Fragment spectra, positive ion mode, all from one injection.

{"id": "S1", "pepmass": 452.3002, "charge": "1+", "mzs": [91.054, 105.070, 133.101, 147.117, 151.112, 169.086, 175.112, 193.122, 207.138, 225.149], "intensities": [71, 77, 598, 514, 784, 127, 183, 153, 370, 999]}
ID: C25H42NO6+; most likely C25H38O6 as [M+NH4]+. No structure assigned. Estimated probability 0.99. Retention 618 s.
Fragment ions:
- m/z 91.054 C7H7+
- m/z 105.070 C8H9+
- m/z 147.117 C11H15+
- m/z 151.112 C10H15O+
- m/z 169.086 C9H13O3+
- m/z 175.112 C12H15O+
- m/z 193.122 C12H17O2+
- m/z 207.138 C13H19O2+
- m/z 225.149 C13H21O3+

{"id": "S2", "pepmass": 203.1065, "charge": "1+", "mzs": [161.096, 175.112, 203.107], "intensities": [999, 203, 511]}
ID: Ion formula C13H15O2+; adduct and structure open. Estimated probability 1.00. Retention 617 s.
Fragment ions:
- m/z 161.096 C11H13O+ loss of C2H2O
- m/z 175.112 C12H15O+ loss of CO
- m/z 203.107 C13H15O2+ (precursor)

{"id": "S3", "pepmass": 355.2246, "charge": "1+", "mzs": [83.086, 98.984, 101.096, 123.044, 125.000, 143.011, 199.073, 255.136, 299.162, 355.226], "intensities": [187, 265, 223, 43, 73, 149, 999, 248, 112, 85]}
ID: C16H36O6P+; most likely C16H35O6P as [M+H]+. No structure assigned. Estimated probability 0.98. Retention 616 s.
Fragment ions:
- m/z 83.086 C6H11+
- m/z 98.984 H4O4P+
- m/z 101.096 C6H13O+
- m/z 123.044 C7H7O2+
- m/z 125.000 C2H6O4P+
- m/z 143.011 C2H8O5P+
- m/z 199.073 C6H16O5P+
- m/z 255.136 C10H24O5P+
- m/z 299.162 C12H28O6P+ loss of C4H8
- m/z 355.226 C16H36O6P+ (precursor)
Candidates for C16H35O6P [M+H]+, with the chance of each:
- CCCCOCCOP(=O)(OCCCC)OCCOCCCC (in silico) 0.22
- none of these 0.78

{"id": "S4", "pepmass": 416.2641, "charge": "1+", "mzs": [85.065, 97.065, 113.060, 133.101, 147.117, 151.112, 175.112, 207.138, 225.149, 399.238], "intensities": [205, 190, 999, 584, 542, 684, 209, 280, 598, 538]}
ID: C21H38NO7+; most likely C21H34O7 as [M+NH4]+. No structure assigned. Estimated probability 1.00. Retention 602 s.
Fragment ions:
- m/z 85.065 C5H9O+
- m/z 97.065 C6H9O+
- m/z 113.060 C6H9O2+
- m/z 147.117 C11H15+
- m/z 151.112 C10H15O+
- m/z 175.112 C12H15O+
- m/z 207.138 C13H19O2+
- m/z 225.149 C13H21O3+
- m/z 399.238 C21H35O7+ loss of NH3

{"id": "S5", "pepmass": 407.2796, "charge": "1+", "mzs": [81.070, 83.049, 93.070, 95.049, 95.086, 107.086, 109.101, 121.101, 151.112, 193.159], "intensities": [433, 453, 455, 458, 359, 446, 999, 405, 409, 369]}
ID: Ion formula C24H39O5+; adduct and structure open. Estimated probability 1.00. Retention 608 s.
Fragment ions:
- m/z 81.070 C6H9+
- m/z 83.049 C5H7O+
- m/z 93.070 C7H9+
- m/z 95.049 C6H7O+
- m/z 95.086 C7H11+
- m/z 107.086 C8H11+
- m/z 109.101 C8H13+
- m/z 121.101 C9H13+
- m/z 151.112 C10H15O+
- m/z 193.159 C13H21O+

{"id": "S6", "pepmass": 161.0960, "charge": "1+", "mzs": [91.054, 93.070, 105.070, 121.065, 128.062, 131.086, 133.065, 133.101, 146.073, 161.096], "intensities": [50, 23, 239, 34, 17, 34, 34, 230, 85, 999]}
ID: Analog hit: 4-Phenyl-3-buten-2-one | CC(=O)C=Cc1ccccc1 | [M+H]+ | delta +14.0157 | +CH2. That gives C11H12O ([M+H]+). Probably one more CH2 (methylated form or homolog); the site is not known. Treat the relationship as a lead only. May be an in-source fragment of S2. Retention 617 s.
Fragment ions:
- m/z 91.054 C7H7+ loss of C4H6O
- m/z 93.070 C7H9+ loss of C4H4O
- m/z 105.070 C8H9+ loss of C3H4O
- m/z 121.065 C8H9O+ loss of C3H4
- m/z 131.086 C10H11+ loss of CH2O
- m/z 146.073 C10H10O+•
- m/z 161.096 C11H13O+ (precursor)

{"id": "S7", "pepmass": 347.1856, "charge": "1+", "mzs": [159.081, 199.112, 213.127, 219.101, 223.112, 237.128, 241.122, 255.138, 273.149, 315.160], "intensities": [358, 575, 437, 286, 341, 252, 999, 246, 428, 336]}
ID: Ion formula C20H27O5+; adduct and structure open. Estimated probability 1.00. Retention 605 s.
Fragment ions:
- m/z 159.081 C11H11O+
- m/z 199.112 C14H15O+
- m/z 213.127 C15H17O+
- m/z 219.101 C13H15O3+
- m/z 237.128 C17H17O+
- m/z 241.122 C16H17O2+
- m/z 255.138 C17H19O2+ loss of C3H8O3
- m/z 273.149 C17H21O3+ loss of C3H6O2
- m/z 315.160 C19H23O4+ loss of CH4O

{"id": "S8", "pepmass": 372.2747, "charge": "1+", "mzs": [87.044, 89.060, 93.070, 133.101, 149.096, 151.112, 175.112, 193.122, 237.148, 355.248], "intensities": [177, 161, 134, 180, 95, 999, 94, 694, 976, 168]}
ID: C20H38NO5+; most likely C20H34O5 as [M+NH4]+. No structure assigned. Estimated probability 1.00. Retention 613 s.
Fragment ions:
- m/z 87.044 C4H7O2+
- m/z 93.070 C7H9+
- m/z 149.096 C10H13O+
- m/z 151.112 C10H15O+
- m/z 175.112 C12H15O+
- m/z 193.122 C12H17O2+
- m/z 355.248 C20H35O5+ loss of NH3
Candidates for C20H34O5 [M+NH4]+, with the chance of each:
- CCC=CCC1C(=O)CCC1CC(=O)OCCOCCOCCCC (in silico) 0.15
- none of these 0.85

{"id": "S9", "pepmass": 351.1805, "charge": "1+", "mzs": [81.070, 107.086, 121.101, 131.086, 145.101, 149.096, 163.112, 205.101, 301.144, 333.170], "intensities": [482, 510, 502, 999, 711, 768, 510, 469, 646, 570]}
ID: C19H27O6+; most likely C19H26O6 as [M+H]+. No structure assigned. Estimated probability 0.85. Retention 621 s.
Fragment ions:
- m/z 81.070 C6H9+
- m/z 107.086 C8H11+
- m/z 121.101 C9H13+
- m/z 131.086 C10H11+
- m/z 145.101 C11H13+
- m/z 149.096 C10H13O+
- m/z 163.112 C11H15O+
- m/z 205.101 C16H13+
- m/z 301.144 C18H21O4+ loss of CH6O2
- m/z 333.170 C19H25O5+ loss of H2O

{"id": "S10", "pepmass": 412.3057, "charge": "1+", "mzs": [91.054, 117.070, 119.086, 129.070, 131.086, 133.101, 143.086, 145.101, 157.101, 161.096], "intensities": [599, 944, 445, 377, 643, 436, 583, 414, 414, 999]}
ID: Ion formula C23H42NO5+; adduct and structure open. Estimated probability 0.97. Retention 618 s.
Fragment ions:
- m/z 91.054 C7H7+
- m/z 117.070 C9H9+
- m/z 119.086 C9H11+
- m/z 129.070 C10H9+
- m/z 131.086 C10H11+
- m/z 143.086 C11H11+
- m/z 145.101 C11H13+
- m/z 157.101 C12H13+
- m/z 161.096 C11H13O+

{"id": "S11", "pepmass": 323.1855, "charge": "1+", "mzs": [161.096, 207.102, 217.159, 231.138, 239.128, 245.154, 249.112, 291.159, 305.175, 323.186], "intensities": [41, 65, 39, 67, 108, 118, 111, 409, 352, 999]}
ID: C18H27O5+; most likely C18H26O5 as [M+H]+. No structure assigned. Estimated probability 0.97. Retention 601 s.
Fragment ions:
- m/z 161.096 C11H13O+
- m/z 207.102 C12H15O3+
- m/z 217.159 C15H21O+
- m/z 231.138 C15H19O2+ loss of C3H8O3
- m/z 239.128 C13H19O4+ loss of C5H8O
- m/z 245.154 C16H21O2+ loss of C2H6O3
- m/z 249.112 C14H17O4+ loss of C4H10O
- m/z 291.159 C17H23O4+ loss of CH4O
- m/z 305.175 C18H25O4+ loss of H2O
- m/z 323.186 C18H27O5+ (precursor)

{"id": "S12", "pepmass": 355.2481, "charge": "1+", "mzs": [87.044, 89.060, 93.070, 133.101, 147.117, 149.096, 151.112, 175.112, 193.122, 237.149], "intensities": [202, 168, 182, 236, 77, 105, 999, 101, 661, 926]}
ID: C20H35O5+; most likely C20H34O5 as [M+H]+. No structure assigned. Estimated probability 1.00. Retention 613 s.
Fragment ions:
- m/z 87.044 C4H7O2+
- m/z 93.070 C7H9+
- m/z 147.117 C11H15+
- m/z 149.096 C10H13O+
- m/z 151.112 C10H15O+
- m/z 175.112 C12H15O+
- m/z 193.122 C12H17O2+
- m/z 237.149 C14H21O3+
Candidates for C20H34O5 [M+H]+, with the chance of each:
- CCC=CCC1C(=O)CCC1CC(=O)OCCOCCOCCCC (in silico) 0.16
- none of these 0.84

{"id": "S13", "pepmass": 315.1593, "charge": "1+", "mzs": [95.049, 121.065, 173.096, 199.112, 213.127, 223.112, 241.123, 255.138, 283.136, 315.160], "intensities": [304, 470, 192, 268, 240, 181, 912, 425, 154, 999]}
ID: Ion formula C19H23O4+; adduct and structure open. Estimated probability 1.00. Retention 610 s.
Fragment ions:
- m/z 95.049 C6H7O+
- m/z 121.065 C8H9O+
- m/z 173.096 C12H13O+
- m/z 199.112 C14H15O+
- m/z 213.127 C15H17O+
- m/z 223.112 C16H15O+ loss of C3H8O3
- m/z 241.123 C16H17O2+ loss of C3H6O2
- m/z 255.138 C17H19O2+ loss of C2H4O2
- m/z 315.160 C19H23O4+ (precursor)

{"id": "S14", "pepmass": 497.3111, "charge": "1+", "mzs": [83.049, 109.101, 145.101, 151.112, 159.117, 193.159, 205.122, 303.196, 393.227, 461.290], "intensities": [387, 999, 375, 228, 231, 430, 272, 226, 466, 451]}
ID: Ion formula C27H45O8+; adduct and structure open. Estimated probability 0.98. Retention 611 s.
Fragment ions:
- m/z 83.049 C5H7O+
- m/z 109.101 C8H13+
- m/z 145.101 C11H13+
- m/z 151.112 C10H15O+
- m/z 159.117 C12H15+
- m/z 193.159 C13H21O+
- m/z 205.122 C13H17O2+
- m/z 303.196 C19H27O3+
- m/z 393.227 C22H33O6+
- m/z 461.290 C27H41O6+ loss of 2 H2O

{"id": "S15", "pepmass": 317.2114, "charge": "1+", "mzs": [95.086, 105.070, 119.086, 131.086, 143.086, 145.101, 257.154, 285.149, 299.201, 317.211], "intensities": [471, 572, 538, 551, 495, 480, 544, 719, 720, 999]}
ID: Ion formula C20H29O3+; adduct and structure open. Estimated probability 1.00. Retention 603 s.
Fragment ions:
- m/z 95.086 C7H11+
- m/z 105.070 C8H9+
- m/z 119.086 C9H11+
- m/z 131.086 C10H11+
- m/z 143.086 C11H11+
- m/z 145.101 C11H13+
- m/z 257.154 C17H21O2+ loss of C3H8O
- m/z 299.201 C20H27O2+ loss of H2O
- m/z 317.211 C20H29O3+ (precursor)

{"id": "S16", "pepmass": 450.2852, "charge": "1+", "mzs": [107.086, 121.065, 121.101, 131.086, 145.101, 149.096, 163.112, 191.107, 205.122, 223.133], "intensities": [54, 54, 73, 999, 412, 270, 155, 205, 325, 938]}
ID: Ion formula C25H40NO6+; adduct and structure open. Estimated probability 1.00. Retention 606 s.
Fragment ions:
- m/z 107.086 C8H11+
- m/z 121.065 C8H9O+
- m/z 121.101 C9H13+
- m/z 131.086 C10H11+
- m/z 145.101 C11H13+
- m/z 149.096 C10H13O+
- m/z 163.112 C11H15O+
- m/z 191.107 C12H15O2+
- m/z 205.122 C13H17O2+
- m/z 223.133 C13H19O3+

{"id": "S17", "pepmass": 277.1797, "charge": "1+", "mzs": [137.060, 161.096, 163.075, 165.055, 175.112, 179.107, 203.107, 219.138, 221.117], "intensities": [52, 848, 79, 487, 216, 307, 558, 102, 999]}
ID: Ion formula C17H25O3+; adduct and structure open. Estimated probability 1.00. Retention 617 s.
Fragment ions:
- m/z 137.060 C8H9O2+
- m/z 161.096 C11H13O+
- m/z 163.075 C10H11O2+
- m/z 165.055 C9H9O3+
- m/z 175.112 C12H15O+
- m/z 179.107 C11H15O2+ loss of C6H10O
- m/z 203.107 C13H15O2+ loss of C4H10O
- m/z 219.138 C14H19O2+ loss of C3H6O
- m/z 221.117 C13H17O3+ loss of C4H8

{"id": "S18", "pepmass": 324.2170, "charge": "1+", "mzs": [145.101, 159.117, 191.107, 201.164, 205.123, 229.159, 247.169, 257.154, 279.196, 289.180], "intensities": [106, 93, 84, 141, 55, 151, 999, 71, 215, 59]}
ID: Ion formula C18H30NO4+; adduct and structure open. Estimated probability 1.00. Retention 615 s.
Fragment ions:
- m/z 145.101 C11H13+
- m/z 159.117 C12H15+
- m/z 191.107 C12H15O2+
- m/z 201.164 C15H21+
- m/z 205.123 C13H17O2+
- m/z 229.159 C16H21O+ loss of C2H9NO3
- m/z 247.169 C16H23O2+ loss of C2H7NO2
- m/z 257.154 C17H21O2+ loss of CH9NO2
- m/z 279.196 C17H27O3+ loss of CH3NO
- m/z 289.180 C18H25O3+ loss of H2O + NH3

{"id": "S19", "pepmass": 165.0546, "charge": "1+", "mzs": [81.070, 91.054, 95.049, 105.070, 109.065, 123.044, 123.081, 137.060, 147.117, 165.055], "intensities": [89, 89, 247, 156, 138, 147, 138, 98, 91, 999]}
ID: Ion formula C9H9O3+; adduct and structure open. Estimated probability 1.00. Retention 619 s.
Fragment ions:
- m/z 81.070 C6H9+ loss of C3O3
- m/z 91.054 C7H7+ loss of C2H2O3
- m/z 95.049 C6H7O+ loss of C3H2O2
- m/z 109.065 C7H9O+ loss of C2O2
- m/z 123.044 C7H7O2+ loss of C2H2O
- m/z 137.060 C8H9O2+ loss of CO
- m/z 165.055 C9H9O3+ (precursor)

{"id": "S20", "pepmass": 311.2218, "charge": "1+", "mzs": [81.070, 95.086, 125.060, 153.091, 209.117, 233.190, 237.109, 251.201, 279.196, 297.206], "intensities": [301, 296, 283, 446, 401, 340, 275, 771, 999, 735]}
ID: Ion formula C18H31O4+; adduct and structure open. Estimated probability 1.00. Retention 623 s.
Fragment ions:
- m/z 81.070 C6H9+
- m/z 95.086 C7H11+
- m/z 125.060 C7H9O2+
- m/z 153.091 C9H13O2+
- m/z 209.117 C12H17O3+
- m/z 233.190 C16H25O+ loss of C2H6O3
- m/z 251.201 C16H27O2+ loss of C2H4O2
- m/z 279.196 C17H27O3+ loss of CH4O
- m/z 297.206 C17H29O4+ loss of CH2

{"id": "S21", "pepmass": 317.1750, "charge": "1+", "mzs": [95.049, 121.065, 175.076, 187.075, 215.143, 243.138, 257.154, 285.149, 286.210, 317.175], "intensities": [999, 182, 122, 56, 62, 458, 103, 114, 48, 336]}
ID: Ion formula C19H25O4+; adduct and structure open. Estimated probability 0.99. Retention 623 s.
Fragment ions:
- m/z 95.049 C6H7O+
- m/z 121.065 C8H9O+
- m/z 175.076 C11H11O2+
- m/z 187.075 C12H11O2+
- m/z 215.143 C15H19O+
- m/z 243.138 C16H19O2+ loss of C3H6O2
- m/z 257.154 C17H21O2+ loss of C2H4O2
- m/z 285.149 C18H21O3+ loss of CH4O
- m/z 317.175 C19H25O4+ (precursor)

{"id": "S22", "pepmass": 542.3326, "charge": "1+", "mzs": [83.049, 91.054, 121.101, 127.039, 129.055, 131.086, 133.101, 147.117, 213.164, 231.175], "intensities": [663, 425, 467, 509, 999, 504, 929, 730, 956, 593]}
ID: C28H48NO9+; most likely C28H44O9 as [M+NH4]+. No structure assigned. Estimated probability 0.90. Retention 598 s.
Fragment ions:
- m/z 83.049 C5H7O+
- m/z 91.054 C7H7+
- m/z 121.101 C9H13+
- m/z 127.039 C6H7O3+
- m/z 129.055 C6H9O3+
- m/z 131.086 C10H11+
- m/z 147.117 C11H15+
- m/z 213.164 C16H21+
- m/z 231.175 C16H23O+

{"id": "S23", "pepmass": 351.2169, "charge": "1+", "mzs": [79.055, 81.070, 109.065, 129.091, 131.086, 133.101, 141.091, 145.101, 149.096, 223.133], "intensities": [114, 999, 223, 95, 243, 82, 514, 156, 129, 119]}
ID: Ion formula C20H31O5+; adduct and structure open. Estimated probability 0.99. Retention 609 s.
Fragment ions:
- m/z 79.055 C6H7+
- m/z 81.070 C6H9+
- m/z 109.065 C7H9O+
- m/z 129.091 C7H13O2+
- m/z 131.086 C10H11+
- m/z 141.091 C8H13O2+
- m/z 145.101 C11H13+
- m/z 149.096 C10H13O+
- m/z 223.133 C13H19O3+

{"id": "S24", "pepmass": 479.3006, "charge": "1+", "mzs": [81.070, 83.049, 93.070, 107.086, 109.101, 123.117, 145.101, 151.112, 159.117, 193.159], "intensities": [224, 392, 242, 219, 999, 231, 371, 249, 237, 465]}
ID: Ion formula C27H43O7+; adduct and structure open. Estimated probability 1.00. Retention 611 s.
Fragment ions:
- m/z 81.070 C6H9+
- m/z 83.049 C5H7O+
- m/z 93.070 C7H9+
- m/z 107.086 C8H11+
- m/z 109.101 C8H13+
- m/z 123.117 C9H15+
- m/z 145.101 C11H13+
- m/z 151.112 C10H15O+
- m/z 159.117 C12H15+
- m/z 193.159 C13H21O+

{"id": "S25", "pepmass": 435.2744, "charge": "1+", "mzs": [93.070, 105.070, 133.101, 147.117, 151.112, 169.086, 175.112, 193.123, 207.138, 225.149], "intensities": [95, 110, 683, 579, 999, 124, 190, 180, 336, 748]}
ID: Ion formula C25H39O6+; adduct and structure open. Estimated probability 0.99. Retention 613 s.
Fragment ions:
- m/z 93.070 C7H9+
- m/z 105.070 C8H9+
- m/z 147.117 C11H15+
- m/z 151.112 C10H15O+
- m/z 169.086 C9H13O3+
- m/z 175.112 C12H15O+
- m/z 193.123 C12H17O2+
- m/z 207.138 C13H19O2+
- m/z 225.149 C13H21O3+

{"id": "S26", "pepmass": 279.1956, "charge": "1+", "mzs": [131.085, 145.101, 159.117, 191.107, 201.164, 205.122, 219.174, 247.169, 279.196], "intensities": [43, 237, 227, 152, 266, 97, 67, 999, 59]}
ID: Ion formula C17H27O3+; adduct and structure open. Estimated probability 1.00. Retention 615 s.
Fragment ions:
- m/z 131.085 C10H11+
- m/z 145.101 C11H13+
- m/z 159.117 C12H15+
- m/z 191.107 C12H15O2+ loss of C5H12O
- m/z 201.164 C15H21+ loss of C2H6O3
- m/z 205.122 C13H17O2+ loss of C4H10O
- m/z 219.174 C15H23O+ loss of C2H4O2
- m/z 247.169 C16H23O2+ loss of CH4O
- m/z 279.196 C17H27O3+ (precursor)

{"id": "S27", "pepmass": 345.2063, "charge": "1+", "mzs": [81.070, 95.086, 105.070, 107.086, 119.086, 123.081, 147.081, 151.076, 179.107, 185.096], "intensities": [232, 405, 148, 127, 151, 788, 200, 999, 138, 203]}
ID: Ion formula C21H29O4+; adduct and structure open. Estimated probability 1.00. Retention 599 s.
Fragment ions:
- m/z 81.070 C6H9+
- m/z 95.086 C7H11+
- m/z 105.070 C8H9+
- m/z 107.086 C8H11+
- m/z 119.086 C9H11+
- m/z 123.081 C8H11O+
- m/z 147.081 C10H11O+
- m/z 151.076 C9H11O2+
- m/z 179.107 C11H15O2+
- m/z 185.096 C13H13O+

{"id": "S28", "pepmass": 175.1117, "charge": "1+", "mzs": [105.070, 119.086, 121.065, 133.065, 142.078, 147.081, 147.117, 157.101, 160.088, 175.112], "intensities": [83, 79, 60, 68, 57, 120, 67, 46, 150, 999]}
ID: Ion formula C12H15O+; adduct and structure open. Estimated probability 1.00. Retention 618 s.
Fragment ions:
- m/z 105.070 C8H9+ loss of C4H6O
- m/z 119.086 C9H11+ loss of C3H4O
- m/z 121.065 C8H9O+ loss of C4H6
- m/z 133.065 C9H9O+ loss of C3H6
- m/z 142.078 C11H10+•
- m/z 147.081 C10H11O+ loss of C2H4
- m/z 147.117 C11H15+ loss of CO
- m/z 157.101 C12H13+ loss of H2O
- m/z 160.088 C11H12O+•
- m/z 175.112 C12H15O+ (precursor)

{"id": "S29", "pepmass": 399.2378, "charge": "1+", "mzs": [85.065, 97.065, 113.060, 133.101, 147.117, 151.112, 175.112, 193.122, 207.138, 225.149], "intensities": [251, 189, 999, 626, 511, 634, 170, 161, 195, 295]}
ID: Ion formula C21H35O7+; adduct and structure open. Estimated probability 0.99. Retention 603 s.
Fragment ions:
- m/z 85.065 C5H9O+
- m/z 97.065 C6H9O+
- m/z 113.060 C6H9O2+
- m/z 147.117 C11H15+
- m/z 151.112 C10H15O+
- m/z 175.112 C12H15O+
- m/z 193.122 C12H17O2+
- m/z 207.138 C13H19O2+
- m/z 225.149 C13H21O3+

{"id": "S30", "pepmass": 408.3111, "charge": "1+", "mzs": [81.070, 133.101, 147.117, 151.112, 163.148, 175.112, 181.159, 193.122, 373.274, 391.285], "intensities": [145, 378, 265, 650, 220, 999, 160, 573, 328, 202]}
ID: C24H42NO4+; most likely C24H38O4 as [M+NH4]+. No structure assigned. Estimated probability 0.85. Retention 614 s.
Fragment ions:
- m/z 81.070 C6H9+
- m/z 147.117 C11H15+
- m/z 151.112 C10H15O+
- m/z 163.148 C12H19+
- m/z 175.112 C12H15O+
- m/z 181.159 C12H21O+
- m/z 193.122 C12H17O2+
- m/z 373.274 C24H37O3+ loss of H2O + NH3
- m/z 391.285 C24H39O4+ loss of NH3

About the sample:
Source given for the study: Ocean Environmental Samples
Acquired on: Q Exactive
Run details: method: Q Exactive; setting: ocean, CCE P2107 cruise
Project: 220420 CCEP2107JA EnvMetabOrbi
Accession: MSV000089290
